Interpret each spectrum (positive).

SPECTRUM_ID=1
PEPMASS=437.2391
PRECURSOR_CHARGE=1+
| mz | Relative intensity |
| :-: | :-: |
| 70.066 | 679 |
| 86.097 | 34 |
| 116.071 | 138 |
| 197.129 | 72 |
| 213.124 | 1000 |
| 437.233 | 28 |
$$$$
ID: Ion C21H33N4O6+, likely [M+H]+ of C21H32N4O6; structure open. Likely class: Polypeptides. tR 471 s.
Peak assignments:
70.066 = C4H8N+
116.071 = C5H10NO2+
197.129 = C10H17N2O2+
213.124 = C10H17N2O3+
Ranked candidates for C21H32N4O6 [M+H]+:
7% CCC(C)C(NC(=O)C1CCC(=O)N1)C(=O)N1CCCC1C(=O)N1CCCC1C(=O)O (in silico)
4% CC(C)CC(NC(=O)C1CCC(=O)N1)C(=O)N1CCCC1C(=O)N1CCCC1C(=O)O (in silico)
89% none of these

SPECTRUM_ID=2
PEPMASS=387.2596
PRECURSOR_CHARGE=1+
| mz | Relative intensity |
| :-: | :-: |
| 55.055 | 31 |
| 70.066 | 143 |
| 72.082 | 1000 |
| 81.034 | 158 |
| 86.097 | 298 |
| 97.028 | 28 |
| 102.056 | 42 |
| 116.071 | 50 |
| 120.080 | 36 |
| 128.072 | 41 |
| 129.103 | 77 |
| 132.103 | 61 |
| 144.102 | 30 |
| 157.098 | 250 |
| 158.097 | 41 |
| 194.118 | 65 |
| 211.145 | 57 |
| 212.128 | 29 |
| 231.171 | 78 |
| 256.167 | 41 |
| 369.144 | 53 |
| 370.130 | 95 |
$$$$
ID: Ion C18H35N4O5+, likely [M+H]+ of C18H34N4O5; structure open. tR 469 s.
Peak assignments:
70.066 = C4H8N+
72.082 = C4H10N+
81.034 = C5H5O+
86.097 = C5H12N+
102.056 = C4H8NO2+
116.071 = C5H10NO2+
128.072 = C6H10NO2+
129.103 = C6H13N2O+
132.103 = C6H14NO2+
157.098 = C7H13N2O2+
158.097 = C11H12N+
194.118 = C11H16NO2+
211.145 = C11H19N2O2+
231.171 = C11H23N2O3+
256.167 = C12H22N3O3+

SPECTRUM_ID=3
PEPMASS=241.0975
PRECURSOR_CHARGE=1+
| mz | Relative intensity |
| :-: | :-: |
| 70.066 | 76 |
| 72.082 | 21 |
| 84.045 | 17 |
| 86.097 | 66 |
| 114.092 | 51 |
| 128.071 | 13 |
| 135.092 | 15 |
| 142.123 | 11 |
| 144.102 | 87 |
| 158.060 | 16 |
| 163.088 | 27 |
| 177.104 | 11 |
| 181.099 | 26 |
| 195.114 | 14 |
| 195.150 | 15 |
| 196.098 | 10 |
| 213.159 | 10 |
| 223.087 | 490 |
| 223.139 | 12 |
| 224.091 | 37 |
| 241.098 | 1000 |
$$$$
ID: Best ion formula, uncertain: C14H13N2O2+. tR 471 s.
Peak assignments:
70.066 = C4H8N+
223.087 = C14H11N2O+ loss of H2O
241.098 = precursor

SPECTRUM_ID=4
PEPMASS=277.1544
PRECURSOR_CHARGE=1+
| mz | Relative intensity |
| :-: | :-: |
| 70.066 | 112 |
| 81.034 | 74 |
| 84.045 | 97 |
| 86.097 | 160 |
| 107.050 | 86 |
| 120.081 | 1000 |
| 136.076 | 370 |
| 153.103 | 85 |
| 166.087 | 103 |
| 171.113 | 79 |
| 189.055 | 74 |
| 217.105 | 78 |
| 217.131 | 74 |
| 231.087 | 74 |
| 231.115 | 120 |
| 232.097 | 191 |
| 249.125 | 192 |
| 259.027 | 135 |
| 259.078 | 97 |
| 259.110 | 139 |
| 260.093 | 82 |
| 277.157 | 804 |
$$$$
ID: Best ion formula, uncertain: C15H21N2O3+. Possibly formed in the source. tR 472 s.
Peak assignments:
70.066 = C4H8N+
81.034 = C5H5O+
84.045 = C4H6NO+
86.097 = C5H12N+
107.050 = C7H7O+
120.081 = C8H10N+
136.076 = C8H10NO+
153.103 = C8H13N2O+
166.087 = C9H12NO2+
171.113 = C8H15N2O2+
189.055 = C11H9O3+ loss of C4H12N2
231.115 = C13H15N2O2+ loss of C2H6O
232.097 = C13H14NO3+ loss of C2H7N
249.125 = C13H17N2O3+ loss of C2H4
277.157 = precursor

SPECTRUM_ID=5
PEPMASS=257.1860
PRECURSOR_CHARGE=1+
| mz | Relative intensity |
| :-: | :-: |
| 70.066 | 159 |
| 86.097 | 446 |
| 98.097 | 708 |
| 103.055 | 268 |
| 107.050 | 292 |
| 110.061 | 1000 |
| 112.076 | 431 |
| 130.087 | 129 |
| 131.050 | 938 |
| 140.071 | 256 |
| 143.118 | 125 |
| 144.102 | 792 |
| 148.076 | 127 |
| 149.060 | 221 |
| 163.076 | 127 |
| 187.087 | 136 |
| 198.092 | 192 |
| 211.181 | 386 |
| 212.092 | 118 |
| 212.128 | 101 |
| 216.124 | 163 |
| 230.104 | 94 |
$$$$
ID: Ion C13H25N2O3+, likely [M+H]+ of C13H24N2O3; structure open. Likely class: Carboxylic acids and derivatives. tR 472 s.
Peak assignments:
70.066 = C4H8N+
86.097 = C5H12N+
98.097 = C6H12N+
103.055 = C8H7+
107.050 = C7H7O+
110.061 = C6H8NO+
112.076 = C6H10NO+
130.087 = C6H12NO2+
131.050 = C9H7O+
140.071 = C7H10NO2+
143.118 = C7H15N2O+
144.102 = C7H14NO2+
211.181 = C12H23N2O+ loss of CH2O2
212.128 = C11H18NO3+ loss of C2H7N

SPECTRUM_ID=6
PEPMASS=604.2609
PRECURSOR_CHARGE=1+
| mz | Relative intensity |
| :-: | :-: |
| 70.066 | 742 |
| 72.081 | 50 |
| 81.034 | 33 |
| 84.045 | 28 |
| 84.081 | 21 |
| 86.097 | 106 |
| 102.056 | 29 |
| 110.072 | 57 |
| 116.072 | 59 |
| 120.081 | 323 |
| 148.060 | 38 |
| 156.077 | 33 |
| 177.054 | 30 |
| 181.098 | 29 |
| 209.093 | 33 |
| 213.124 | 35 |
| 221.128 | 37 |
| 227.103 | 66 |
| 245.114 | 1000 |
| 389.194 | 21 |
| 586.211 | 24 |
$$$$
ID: Composition C28H38N5O10+; not identified further. tR 470 s.
Peak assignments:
70.066 = C4H8N+
72.081 = C4H10N+
86.097 = C5H12N+
110.072 = C5H8N3+
116.072 = C5H10NO2+
120.081 = C8H10N+
227.103 = C10H15N2O4+
245.114 = C10H17N2O5+

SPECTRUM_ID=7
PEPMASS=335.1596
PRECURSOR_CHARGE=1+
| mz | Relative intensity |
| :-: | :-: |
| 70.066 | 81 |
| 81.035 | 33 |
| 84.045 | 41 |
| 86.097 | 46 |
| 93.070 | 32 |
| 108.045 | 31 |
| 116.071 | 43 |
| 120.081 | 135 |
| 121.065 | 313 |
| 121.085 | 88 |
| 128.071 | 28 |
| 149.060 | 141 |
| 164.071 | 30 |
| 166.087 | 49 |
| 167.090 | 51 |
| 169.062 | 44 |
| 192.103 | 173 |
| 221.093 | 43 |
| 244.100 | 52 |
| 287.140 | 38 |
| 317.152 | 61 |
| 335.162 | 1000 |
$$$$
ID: Ion C17H23N2O5+, likely [M+H]+ of C17H22N2O5; structure open. tR 471 s.
Peak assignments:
70.066 = C4H8N+
81.035 = C5H5O+
84.045 = C4H6NO+
86.097 = C5H12N+
93.070 = C7H9+
108.045 = C6H6NO+
116.071 = C5H10NO2+
120.081 = C8H10N+
121.065 = C8H9O+
128.071 = C6H10NO2+
149.060 = C9H9O2+
164.071 = C9H10NO2+
166.087 = C9H12NO2+
169.062 = C7H9N2O3+
192.103 = C11H14NO2+
221.093 = C11H13N2O3+
244.100 = C17H12N2+•
287.140 = C16H19N2O3+ loss of CH4O2
317.152 = C17H21N2O4+ loss of H2O
335.162 = precursor

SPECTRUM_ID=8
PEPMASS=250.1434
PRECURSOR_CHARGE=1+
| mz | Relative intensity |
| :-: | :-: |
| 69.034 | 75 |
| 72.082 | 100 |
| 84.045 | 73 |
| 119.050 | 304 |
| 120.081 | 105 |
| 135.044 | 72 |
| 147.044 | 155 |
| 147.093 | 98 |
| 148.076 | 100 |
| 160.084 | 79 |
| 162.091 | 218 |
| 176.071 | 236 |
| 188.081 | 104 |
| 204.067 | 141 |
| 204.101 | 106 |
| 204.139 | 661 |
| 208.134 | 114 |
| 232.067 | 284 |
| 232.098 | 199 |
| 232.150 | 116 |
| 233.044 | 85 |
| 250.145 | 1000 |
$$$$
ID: Composition C14H20NO3+; not identified further. tR 470 s.
Peak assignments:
69.034 = C4H5O+
72.082 = C4H10N+
84.045 = C4H6NO+
119.050 = C8H7O+
120.081 = C8H10N+
135.044 = C8H7O2+
147.044 = C9H7O2+
148.076 = C9H10NO+
162.091 = C10H12NO+ loss of C4H8O2
176.071 = C10H10NO2+ loss of C4H10O
204.139 = C13H18NO+ loss of CH2O2
208.134 = C12H18NO2+ loss of C2H2O
250.145 = precursor

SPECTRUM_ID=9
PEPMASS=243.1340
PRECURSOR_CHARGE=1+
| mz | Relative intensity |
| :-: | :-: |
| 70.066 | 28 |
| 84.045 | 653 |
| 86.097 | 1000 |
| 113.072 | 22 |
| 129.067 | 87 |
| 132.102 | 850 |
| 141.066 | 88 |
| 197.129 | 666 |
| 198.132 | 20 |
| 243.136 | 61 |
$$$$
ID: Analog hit: Pyroglutamylvaline | CC(C)C(NC(=O)C1CCC(=O)N1)C(=O)O | [M+H]+ | delta +14.0157 | +CH2. Ion C11H19N2O4+, neutral C11H18N2O4. Probably one more CH2 (methylated form or homolog); the site is not known. Treat the relationship as a lead only. tR 470 s.
Peak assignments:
70.066 = C4H8N+
84.045 = C4H6NO+
86.097 = C5H12N+
129.067 = C5H9N2O2+
132.102 = C6H14NO2+
197.129 = C10H17N2O2+ loss of CH2O2
243.136 = precursor

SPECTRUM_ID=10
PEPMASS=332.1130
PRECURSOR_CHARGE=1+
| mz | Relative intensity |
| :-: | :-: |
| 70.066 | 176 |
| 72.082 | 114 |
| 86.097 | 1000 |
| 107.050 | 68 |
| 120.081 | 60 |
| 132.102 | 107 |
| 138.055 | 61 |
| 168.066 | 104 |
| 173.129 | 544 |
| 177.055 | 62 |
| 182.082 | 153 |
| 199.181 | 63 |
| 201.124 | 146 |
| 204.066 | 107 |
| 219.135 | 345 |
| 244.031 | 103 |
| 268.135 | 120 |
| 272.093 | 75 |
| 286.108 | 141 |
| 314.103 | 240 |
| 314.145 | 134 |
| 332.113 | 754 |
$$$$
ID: Composition C17H18NO6+; not identified further. tR 470 s.
Peak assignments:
70.066 = C4H8N+
72.082 = C4H10N+
86.097 = C5H12N+
107.050 = C7H7O+
120.081 = C8H10N+
138.055 = C7H8NO2+
168.066 = C8H10NO3+
177.055 = C10H9O3+
182.082 = C9H12NO3+
204.066 = C11H10NO3+
272.093 = C15H14NO4+ loss of C2H4O2
286.108 = C16H16NO4+ loss of CH2O2
314.103 = C17H16NO5+ loss of H2O
332.113 = precursor

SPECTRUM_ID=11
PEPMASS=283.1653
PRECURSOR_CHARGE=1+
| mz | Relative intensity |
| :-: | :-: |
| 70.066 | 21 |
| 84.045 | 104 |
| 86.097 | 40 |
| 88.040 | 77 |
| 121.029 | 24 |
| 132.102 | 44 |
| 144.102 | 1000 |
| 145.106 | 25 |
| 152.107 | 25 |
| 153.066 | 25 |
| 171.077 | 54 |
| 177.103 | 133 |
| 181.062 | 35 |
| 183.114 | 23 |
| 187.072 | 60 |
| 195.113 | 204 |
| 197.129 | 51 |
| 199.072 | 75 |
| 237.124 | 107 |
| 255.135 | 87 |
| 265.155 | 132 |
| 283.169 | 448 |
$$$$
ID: Best ion formula, uncertain: C14H23N2O4+. tR 469 s.
Peak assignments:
84.045 = C4H6NO+
88.040 = C3H6NO2+
132.102 = C6H14NO2+
144.102 = C7H14NO2+
171.077 = C7H11N2O3+
177.103 = C10H13N2O+
187.072 = C7H11N2O4+ loss of C7H12
195.113 = C10H15N2O2+ loss of C4H8O2
197.129 = C10H17N2O2+ loss of C4H6O2
199.072 = C8H11N2O4+ loss of C6H12
237.124 = C12H17N2O3+ loss of C2H6O
255.135 = C12H19N2O4+ loss of C2H4
265.155 = C14H21N2O3+ loss of H2O
283.169 = precursor

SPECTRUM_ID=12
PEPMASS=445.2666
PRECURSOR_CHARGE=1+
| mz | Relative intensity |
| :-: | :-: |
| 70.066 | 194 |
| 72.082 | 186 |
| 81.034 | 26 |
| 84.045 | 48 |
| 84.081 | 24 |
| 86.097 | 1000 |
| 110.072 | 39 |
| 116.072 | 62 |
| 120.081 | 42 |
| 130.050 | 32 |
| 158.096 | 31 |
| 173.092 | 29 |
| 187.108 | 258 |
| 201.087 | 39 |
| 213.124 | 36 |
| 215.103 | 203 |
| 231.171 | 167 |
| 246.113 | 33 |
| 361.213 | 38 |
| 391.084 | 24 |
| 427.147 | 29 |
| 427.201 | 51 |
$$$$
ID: Ion C20H37N4O7+, likely [M+H]+ of C20H36N4O7; structure open. tR 471 s.
Peak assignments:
70.066 = C4H8N+
72.082 = C4H10N+
84.045 = C4H6NO+
86.097 = C5H12N+
116.072 = C5H10NO2+
120.081 = C8H10N+
187.108 = C8H15N2O3+
215.103 = C9H15N2O4+
231.171 = C11H23N2O3+

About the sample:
Source given for the study: cereal vinegar sediment (food)
Acquired on: Q Exactive HF-X
Material: cereal vinegar sediment
Method: positive mode, HSS T3, Q Exactive HF-X
Extract: 80% methanol
Title: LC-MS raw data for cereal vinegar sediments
Keywords: cereal vinegar sediment, LC-MS
